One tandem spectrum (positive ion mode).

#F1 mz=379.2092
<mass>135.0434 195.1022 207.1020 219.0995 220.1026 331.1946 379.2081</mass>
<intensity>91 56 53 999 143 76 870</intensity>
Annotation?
The ion is C19H32NaO6+. Another ion of the same compound would help confirm this. Retention 279 s.
Peaks:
  135.0434: C8H7O2+
  195.1022: C11H15O3+ loss of C8H17NaO3
  207.1020: C12H15O3+ loss of C7H17NaO3
  219.0995: C11H16NaO3+ loss of C8H16O3
  379.2081: C19H32NaO6+ precursor

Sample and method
Source: Zea mays
Instrument: Q-Exactive
Preparation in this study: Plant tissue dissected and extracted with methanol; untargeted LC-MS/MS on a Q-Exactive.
Extract: methanol
Material: corn plant tissue
Treatment: untreated control
Project: Corn-Bacillus Interaction V
